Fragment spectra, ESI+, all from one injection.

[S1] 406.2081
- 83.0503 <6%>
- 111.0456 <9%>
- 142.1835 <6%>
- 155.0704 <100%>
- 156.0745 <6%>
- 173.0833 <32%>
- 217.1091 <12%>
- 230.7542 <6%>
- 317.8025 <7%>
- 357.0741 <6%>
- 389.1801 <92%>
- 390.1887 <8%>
Composition C18H32NO9+; not identified further. Likely class: Carboxylic acids and derivatives. (p = 0.99). Elutes at 690 s.

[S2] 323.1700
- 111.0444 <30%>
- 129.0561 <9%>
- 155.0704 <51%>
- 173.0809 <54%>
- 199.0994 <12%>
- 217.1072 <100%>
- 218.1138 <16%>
Composition C14H27O8+; not identified further. Likely class: Fatty Acyls. (p = 0.98). Elutes at 699 s.

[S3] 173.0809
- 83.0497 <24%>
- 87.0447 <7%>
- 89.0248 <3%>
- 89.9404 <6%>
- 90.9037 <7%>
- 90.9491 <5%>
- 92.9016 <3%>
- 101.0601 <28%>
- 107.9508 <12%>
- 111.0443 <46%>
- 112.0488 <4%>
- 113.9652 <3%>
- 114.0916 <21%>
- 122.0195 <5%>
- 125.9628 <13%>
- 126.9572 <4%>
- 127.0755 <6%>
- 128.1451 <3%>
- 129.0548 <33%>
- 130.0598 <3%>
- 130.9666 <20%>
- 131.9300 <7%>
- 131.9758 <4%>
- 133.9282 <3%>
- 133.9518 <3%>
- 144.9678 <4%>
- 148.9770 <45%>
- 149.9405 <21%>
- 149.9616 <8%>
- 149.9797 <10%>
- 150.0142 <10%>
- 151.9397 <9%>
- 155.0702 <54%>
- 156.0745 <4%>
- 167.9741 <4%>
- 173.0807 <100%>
Fragments: 155.0702 C8H11O3+, 129.0548 C6H9O3+, 111.0443 C6H7O2+, 101.0601 C5H9O2+. Composition C8H13O4+; not identified further. Possibly formed in the source. (p = 0.99). Elutes at 689 s.

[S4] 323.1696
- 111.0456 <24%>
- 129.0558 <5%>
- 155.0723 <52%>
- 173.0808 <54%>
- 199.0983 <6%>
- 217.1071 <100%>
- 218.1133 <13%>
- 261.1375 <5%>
Composition C14H27O8+; not identified further. (p = 0.98). Elutes at 692 s.

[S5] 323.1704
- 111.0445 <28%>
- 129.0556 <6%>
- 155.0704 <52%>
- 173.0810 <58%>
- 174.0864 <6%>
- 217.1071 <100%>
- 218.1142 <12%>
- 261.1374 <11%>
Composition C14H27O8+; not identified further. Likely class: Fatty Acyls. (p = 0.98). Elutes at 704 s.

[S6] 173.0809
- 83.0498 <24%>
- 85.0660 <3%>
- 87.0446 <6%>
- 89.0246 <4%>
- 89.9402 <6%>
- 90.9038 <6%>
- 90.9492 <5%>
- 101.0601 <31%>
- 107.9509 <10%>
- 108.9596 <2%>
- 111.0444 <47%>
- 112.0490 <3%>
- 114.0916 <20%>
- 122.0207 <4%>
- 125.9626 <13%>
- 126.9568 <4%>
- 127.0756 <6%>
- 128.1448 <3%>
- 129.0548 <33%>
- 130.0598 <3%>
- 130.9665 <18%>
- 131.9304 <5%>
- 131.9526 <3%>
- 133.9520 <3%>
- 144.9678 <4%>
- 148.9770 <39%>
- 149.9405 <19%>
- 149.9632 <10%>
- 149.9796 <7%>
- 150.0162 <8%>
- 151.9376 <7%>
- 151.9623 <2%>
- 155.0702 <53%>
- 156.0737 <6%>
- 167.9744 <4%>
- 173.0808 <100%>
Assigned ions: 155.0702 C8H11O3+, 129.0548 C6H9O3+, 111.0444 C6H7O2+, 101.0601 C5H9O2+. Composition C8H13O4+; not identified further. Possibly formed in the source. (p = 0.99). Elutes at 695 s.

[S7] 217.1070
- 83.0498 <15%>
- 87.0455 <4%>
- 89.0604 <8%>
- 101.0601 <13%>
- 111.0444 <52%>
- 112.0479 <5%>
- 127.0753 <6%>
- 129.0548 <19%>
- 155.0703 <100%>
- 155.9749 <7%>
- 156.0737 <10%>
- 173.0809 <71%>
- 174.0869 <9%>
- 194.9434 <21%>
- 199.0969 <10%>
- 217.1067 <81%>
Fragment formulas: 173.0809 C8H13O4+, 155.0703 C8H11O3+, 129.0548 C6H9O3+, 111.0444 C6H7O2+, 101.0601 C5H9O2+, 83.0498 C5H7O+. Composition C10H17O5+; not identified further. (p = 0.99). Elutes at 686 s.

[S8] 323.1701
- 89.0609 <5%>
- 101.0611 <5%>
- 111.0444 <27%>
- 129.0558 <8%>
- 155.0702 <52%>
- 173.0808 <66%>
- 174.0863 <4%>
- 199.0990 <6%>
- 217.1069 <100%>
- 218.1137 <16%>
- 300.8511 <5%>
Main product ions: 217.1069 C10H17O5+, 173.0808 C8H13O4+, 155.0702 C8H11O3+, 111.0444 C6H7O2+. Composition C14H27O8+; not identified further. Likely class: Fatty Acyls. (p = 0.98). Elutes at 681 s.

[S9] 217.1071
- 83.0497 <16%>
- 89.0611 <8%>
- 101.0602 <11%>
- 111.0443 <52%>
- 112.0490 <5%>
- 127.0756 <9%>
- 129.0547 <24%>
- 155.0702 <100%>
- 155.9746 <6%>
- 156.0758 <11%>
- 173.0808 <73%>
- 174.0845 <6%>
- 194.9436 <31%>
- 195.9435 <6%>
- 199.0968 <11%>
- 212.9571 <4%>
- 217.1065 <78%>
Composition C10H17O5+; not identified further. (p = 0.99). Elutes at 692 s.

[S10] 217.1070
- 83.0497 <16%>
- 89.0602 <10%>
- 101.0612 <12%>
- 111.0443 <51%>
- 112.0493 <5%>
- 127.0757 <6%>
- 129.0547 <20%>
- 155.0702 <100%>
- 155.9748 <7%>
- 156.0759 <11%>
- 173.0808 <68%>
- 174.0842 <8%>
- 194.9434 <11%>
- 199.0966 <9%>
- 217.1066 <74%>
Composition C10H17O5+; not identified further. (p = 0.99). Elutes at 681 s.

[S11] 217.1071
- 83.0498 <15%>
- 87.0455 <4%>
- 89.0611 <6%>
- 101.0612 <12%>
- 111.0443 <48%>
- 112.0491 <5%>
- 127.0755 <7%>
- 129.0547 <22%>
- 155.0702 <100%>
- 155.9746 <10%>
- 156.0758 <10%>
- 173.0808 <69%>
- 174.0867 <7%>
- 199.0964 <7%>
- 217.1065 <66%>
Main product ions: 173.0808 C8H13O4+, 155.0702 C8H11O3+. Composition C10H17O5+; not identified further. (p = 0.99). Elutes at 675 s.

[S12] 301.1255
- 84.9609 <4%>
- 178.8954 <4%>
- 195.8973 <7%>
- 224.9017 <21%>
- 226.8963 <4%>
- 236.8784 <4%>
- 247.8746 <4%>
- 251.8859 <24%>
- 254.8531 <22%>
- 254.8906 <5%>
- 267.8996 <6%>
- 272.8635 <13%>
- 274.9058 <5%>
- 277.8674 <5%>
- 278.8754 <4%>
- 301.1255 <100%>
No confident match or formula. Elutes at 698 s.

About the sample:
Instrument: Q Exactive
Preparation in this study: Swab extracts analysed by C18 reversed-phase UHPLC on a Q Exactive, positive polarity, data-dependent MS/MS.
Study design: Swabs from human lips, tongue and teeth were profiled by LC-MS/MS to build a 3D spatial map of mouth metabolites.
Sample: method: C18 RP-UHPLC, Q Exactive, positive mode; run type: standard
Dataset: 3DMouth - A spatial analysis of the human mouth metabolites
